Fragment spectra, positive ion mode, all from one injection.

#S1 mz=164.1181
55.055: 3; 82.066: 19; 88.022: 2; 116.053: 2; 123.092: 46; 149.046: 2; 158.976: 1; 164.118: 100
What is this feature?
Composition C9H14N3+; not identified further. It comes off at 6 s.
Peak assignments: 55.055: C4H7+ | 82.066: C5H8N+ (loss of C4H6N2) | 123.092: C7H11N2+ (loss of C2H3N) | 164.118: precursor

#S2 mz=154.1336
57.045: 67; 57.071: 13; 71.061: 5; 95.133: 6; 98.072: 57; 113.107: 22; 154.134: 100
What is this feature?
Composition C8H16N3+; not identified further. It comes off at 7 s.
Peak assignments: 57.045: C2H5N2+ (loss of C6H11N) | 57.071: C4H9+ (loss of C4H7N3) | 71.061: C3H7N2+ (loss of C5H9N) | 98.072: C4H8N3+ (loss of C4H8) | 113.107: C6H13N2+ (loss of C2H3N) | 154.134: precursor

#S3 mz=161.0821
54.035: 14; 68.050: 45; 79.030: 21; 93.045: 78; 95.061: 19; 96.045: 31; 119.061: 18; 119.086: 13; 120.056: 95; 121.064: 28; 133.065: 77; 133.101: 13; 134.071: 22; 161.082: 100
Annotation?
Composition C8H9N4+; not identified further. It comes off at 15 s.
Peak assignments: 54.035: C3H4N+ | 68.050: C4H6N+ (loss of C4H3N3) | 79.030: C4H3N2+ (loss of C4H6N2) | 93.045: C5H5N2+ (loss of C3H4N2) | 95.061: C5H7N2+ (loss of C3H2N2) | 119.061: C7H7N2+ (loss of CH2N2) | 120.056: C6H6N3+ (loss of C2H3N) | 121.064: C6H7N3+• | 161.082: precursor

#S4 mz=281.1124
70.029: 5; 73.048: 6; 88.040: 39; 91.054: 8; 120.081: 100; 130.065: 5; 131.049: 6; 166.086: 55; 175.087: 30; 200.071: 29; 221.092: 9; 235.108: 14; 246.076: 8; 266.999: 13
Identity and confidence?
C13H16N2O5, seen as [M+H]+. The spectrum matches Asp-Phe, NC(CC(=O)O)C(O)=NC(Cc1ccccc1)C(=O)O (MSI level 2). It comes off at 24 s.
Peak assignments: 70.029: C3H4NO+ | 88.040: C3H6NO2+ | 91.054: C7H7+ benzyl/tropylium | 120.081: C8H10N+ phenylalanine immonium | 130.065: C9H8N+ | 131.049: C9H7O+ | 166.086: C9H12NO2+ | 175.087: C10H11N2O+ | 200.071: C12H10NO2+ (loss of CH7NO3) | 221.092: C11H13N2O3+ from *C(N)C(O)=NC(Cc1ccccc1)C(=O)O | 235.108: C12H15N2O3+ (loss of CH2O2) | 246.076: C13H12NO4+ (loss of H2O + NH3)

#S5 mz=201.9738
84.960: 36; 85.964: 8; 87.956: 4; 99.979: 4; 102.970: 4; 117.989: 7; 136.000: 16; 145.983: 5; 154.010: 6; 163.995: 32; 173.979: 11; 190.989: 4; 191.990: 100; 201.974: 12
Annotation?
No confident match or formula. It comes off at 52 s.

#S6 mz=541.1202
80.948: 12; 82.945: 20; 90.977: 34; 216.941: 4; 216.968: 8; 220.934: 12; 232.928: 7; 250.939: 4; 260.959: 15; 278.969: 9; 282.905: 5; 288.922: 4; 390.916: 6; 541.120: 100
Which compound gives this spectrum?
No confident match or formula. It comes off at 57 s.

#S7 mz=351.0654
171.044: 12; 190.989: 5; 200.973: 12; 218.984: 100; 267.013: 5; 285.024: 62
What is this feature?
Not annotated. It comes off at 66 s.

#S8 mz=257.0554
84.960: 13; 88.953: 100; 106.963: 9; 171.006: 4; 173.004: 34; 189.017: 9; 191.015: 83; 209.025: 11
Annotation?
Unassigned. It comes off at 86 s.

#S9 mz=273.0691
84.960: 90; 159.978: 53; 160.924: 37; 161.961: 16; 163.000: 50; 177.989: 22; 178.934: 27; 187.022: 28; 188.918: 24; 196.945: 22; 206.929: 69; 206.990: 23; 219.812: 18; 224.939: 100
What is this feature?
Unassigned. It comes off at 87 s.

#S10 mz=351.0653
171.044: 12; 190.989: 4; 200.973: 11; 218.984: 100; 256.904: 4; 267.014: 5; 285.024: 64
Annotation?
Unassigned. It comes off at 90 s.

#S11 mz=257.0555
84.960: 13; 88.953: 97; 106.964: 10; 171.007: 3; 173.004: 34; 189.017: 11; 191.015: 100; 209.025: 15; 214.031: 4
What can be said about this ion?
No annotation. It comes off at 97 s.

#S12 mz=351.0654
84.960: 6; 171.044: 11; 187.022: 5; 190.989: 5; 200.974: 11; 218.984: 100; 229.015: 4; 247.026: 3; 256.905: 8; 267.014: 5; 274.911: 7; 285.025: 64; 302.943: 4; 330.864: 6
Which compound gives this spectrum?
Unknown. It comes off at 101 s.

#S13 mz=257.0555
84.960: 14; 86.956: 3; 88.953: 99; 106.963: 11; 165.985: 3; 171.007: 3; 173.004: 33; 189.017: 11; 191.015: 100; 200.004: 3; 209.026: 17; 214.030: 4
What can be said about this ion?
No confident match or formula. It comes off at 109 s.

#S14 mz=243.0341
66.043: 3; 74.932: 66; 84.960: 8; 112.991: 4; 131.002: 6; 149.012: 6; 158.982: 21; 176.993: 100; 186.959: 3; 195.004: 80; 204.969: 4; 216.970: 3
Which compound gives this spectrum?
Not annotated. It comes off at 110 s.

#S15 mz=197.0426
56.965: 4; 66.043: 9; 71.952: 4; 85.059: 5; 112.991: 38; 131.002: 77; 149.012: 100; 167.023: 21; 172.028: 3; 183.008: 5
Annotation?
No annotation. It comes off at 124 s.

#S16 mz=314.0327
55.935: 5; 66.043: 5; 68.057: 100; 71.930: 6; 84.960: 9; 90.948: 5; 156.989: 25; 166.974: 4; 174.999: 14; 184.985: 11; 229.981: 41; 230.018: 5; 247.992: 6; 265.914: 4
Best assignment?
Not annotated. It comes off at 124 s.

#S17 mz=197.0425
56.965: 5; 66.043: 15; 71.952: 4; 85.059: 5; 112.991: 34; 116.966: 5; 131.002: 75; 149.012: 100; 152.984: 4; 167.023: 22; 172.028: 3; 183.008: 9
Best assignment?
Not annotated. It comes off at 138 s.

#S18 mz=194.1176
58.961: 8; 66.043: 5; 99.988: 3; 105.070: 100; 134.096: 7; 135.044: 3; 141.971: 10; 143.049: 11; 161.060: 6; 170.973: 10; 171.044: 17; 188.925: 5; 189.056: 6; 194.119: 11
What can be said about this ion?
Composition C11H16NO2+; not identified further. It comes off at 142 s.
Peak assignments: 105.070: C8H9+ (loss of C3H7NO2) | 134.096: C9H12N+ (loss of C2H4O2) | 194.119: precursor

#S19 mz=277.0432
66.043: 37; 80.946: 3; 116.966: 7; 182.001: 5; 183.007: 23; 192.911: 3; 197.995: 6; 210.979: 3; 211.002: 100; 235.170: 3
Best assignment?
Unassigned. It comes off at 174 s.

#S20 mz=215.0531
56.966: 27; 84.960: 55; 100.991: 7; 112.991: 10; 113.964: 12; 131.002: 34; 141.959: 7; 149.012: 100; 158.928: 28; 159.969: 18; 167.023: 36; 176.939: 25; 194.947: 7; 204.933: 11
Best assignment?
No annotation. It comes off at 192 s.

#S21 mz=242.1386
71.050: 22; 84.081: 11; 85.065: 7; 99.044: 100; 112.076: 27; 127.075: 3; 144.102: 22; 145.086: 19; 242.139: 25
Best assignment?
Composition C12H20NO4+; not identified further. It comes off at 209 s.
Peak assignments: 71.050: C4H7O+ | 84.081: C5H10N+ | 85.065: C5H9O+ | 99.044: C5H7O2+ | 112.076: C6H10NO+ | 144.102: C7H14NO2+ (loss of C5H6O2) | 145.086: C7H13O3+ (loss of C5H7NO) | 242.139: precursor

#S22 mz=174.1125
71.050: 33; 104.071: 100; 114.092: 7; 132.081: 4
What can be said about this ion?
Likely formula C8H15NO3 ([M+H]+, ion C8H16NO3+). Class: Carboxylic acids and derivatives. It comes off at 222 s.
Peak assignments: 71.050: C4H7O+ | 104.071: C4H10NO2+ (loss of C4H6O) | 114.092: C6H12NO+ (loss of C2H4O2)

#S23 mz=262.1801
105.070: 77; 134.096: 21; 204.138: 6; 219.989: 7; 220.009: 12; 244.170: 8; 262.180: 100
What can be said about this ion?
Composition C16H24NO2+; not identified further. It comes off at 240 s.
Peak assignments: 105.070: C8H9+ | 134.096: C9H12N+ | 244.170: C16H22NO+ (loss of H2O) | 262.180: precursor

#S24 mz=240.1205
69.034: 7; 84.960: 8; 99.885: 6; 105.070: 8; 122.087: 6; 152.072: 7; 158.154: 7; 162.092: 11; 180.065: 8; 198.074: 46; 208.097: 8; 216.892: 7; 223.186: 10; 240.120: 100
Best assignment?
Likely formula C10H19NO4 ([M+Na]+, ion C10H19NNaO4+). Class: Carboxylic acids and derivatives. This ion alone may not settle the call. It comes off at 263 s.
Peak assignments: 69.034: C4H5O+ | 105.070: C8H9+ | 162.092: C10H12NO+ (loss of H7NaO3) | 198.074: C7H13NNaO4+ (loss of C3H6) | 240.120: precursor

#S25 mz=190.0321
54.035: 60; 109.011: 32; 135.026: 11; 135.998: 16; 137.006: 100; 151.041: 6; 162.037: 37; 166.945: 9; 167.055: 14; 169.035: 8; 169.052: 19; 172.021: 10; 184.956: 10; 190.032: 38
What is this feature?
Composition C10H8NOS+; not identified further. It comes off at 265 s.
Chance of each structure: 0.30 2-(2-cyanoethylsulfanyl)benzoic acid, N#CCCSc1ccccc1C(=O)O as [M+H-H2O]+ | 0.04 4-oxo-2,3-dihydrothiochromene-3-carbonitrile, N#CC1CSc2ccccc2C1=O as [M+H]+ | 0.66 none of these
Peak assignments: 54.035: C3H4N+ | 109.011: C6H5S+ (loss of C4H3NO) | 135.026: C8H7S+ (loss of C2HNO) | 135.998: C7H4OS+• | 137.006: C7H5OS+ (loss of C3H3N) | 162.037: C9H8NS+ (loss of CO) | 172.021: C10H6NS+ (loss of H2O) | 190.032: precursor

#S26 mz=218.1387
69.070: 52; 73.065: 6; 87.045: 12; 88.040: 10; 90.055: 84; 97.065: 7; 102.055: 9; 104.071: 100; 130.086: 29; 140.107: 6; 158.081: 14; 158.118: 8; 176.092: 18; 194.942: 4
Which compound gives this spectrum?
Composition C10H20NO4+; not identified further. Class: Carboxylic acids and derivatives. It comes off at 267 s.
Peak assignments: 69.070: C5H9+ | 73.065: C4H9O+ | 87.045: C4H7O2+ | 88.040: C3H6NO2+ | 90.055: C3H8NO2+ | 97.065: C6H9O+ | 102.055: C4H8NO2+ | 104.071: C4H10NO2+ | 130.086: C6H12NO2+ (loss of C4H8O2) | 140.107: C8H14NO+ (loss of C2H6O3) | 158.081: C7H12NO3+ (loss of C3H8O) | 158.118: C8H16NO2+ (loss of C2H4O2) | 176.092: C7H14NO4+ (loss of C3H6)

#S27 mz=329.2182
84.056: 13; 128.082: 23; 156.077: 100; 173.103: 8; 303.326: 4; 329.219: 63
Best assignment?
Composition C15H29N4O4+; not identified further. It comes off at 267 s.
Peak assignments: 84.056: C3H6N3+ | 128.082: C5H10N3O+ | 156.077: C6H10N3O2+ | 173.103: C6H13N4O2+ | 329.219: precursor

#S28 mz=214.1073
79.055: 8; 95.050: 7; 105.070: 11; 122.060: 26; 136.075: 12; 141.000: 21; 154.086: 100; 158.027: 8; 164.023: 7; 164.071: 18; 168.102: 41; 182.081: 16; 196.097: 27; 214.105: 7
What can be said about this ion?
Likely formula C10H15NO4 ([M+H]+, ion C10H16NO4+). It comes off at 274 s.
Peak assignments: 79.055: C6H7+ | 95.050: C6H7O+ | 105.070: C8H9+ | 122.060: C7H8NO+ (loss of C3H8O3) | 136.075: C8H10NO+ (loss of C2H6O3) | 154.086: C8H12NO2+ (loss of C2H4O2) | 164.071: C9H10NO2+ (loss of CH6O2) | 168.102: C9H14NO2+ (loss of CH2O2) | 182.081: C9H12NO3+ (loss of CH4O) | 196.097: C10H14NO3+ (loss of H2O) | 214.105: precursor

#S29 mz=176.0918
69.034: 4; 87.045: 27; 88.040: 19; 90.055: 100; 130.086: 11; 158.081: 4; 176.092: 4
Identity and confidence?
Composition C7H14NO4+; not identified further. Class: Carboxylic acids and derivatives. Possibly formed in the source. It comes off at 280 s.
Peak assignments: 87.045: C4H7O2+ (loss of C3H7NO2) | 88.040: C3H6NO2+ (loss of C4H8O2) | 90.055: C3H8NO2+ (loss of C4H6O2) | 130.086: C6H12NO2+ (loss of CH2O2) | 176.092: precursor

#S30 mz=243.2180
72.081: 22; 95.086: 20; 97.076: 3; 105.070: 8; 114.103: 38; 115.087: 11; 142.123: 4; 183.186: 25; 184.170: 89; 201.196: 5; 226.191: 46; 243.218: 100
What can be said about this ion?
Likely formula C12H26N4O ([M+H]+, ion C12H27N4O+). It comes off at 288 s.
Peak assignments: 72.081: C4H10N+ | 95.086: C7H11+ | 105.070: C8H9+ | 114.103: C5H12N3+ | 115.087: C5H11N2O+ | 142.123: C8H16NO+ | 183.186: C11H23N2+ (loss of CH4N2O) | 184.170: C11H22NO+ (loss of CH5N3) | 201.196: C11H25N2O+ (loss of CH2N2) | 226.191: C12H24N3O+ (loss of NH3) | 243.218: precursor

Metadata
Species: Rivularia sp.
Acquired on: Q Exactive HF
Preparation in this study: Methanol extract or standards injected on Kinetex C18 micro-flow column (150x1 mm) with water/acetonitrile 0.1% formic acid gradient; post-column ammonium acetate make-up and chymotrypsin infusion; Q Exactive HF, positive mode.
This injection: material: cyanobacterial biofilm crude extract
Title: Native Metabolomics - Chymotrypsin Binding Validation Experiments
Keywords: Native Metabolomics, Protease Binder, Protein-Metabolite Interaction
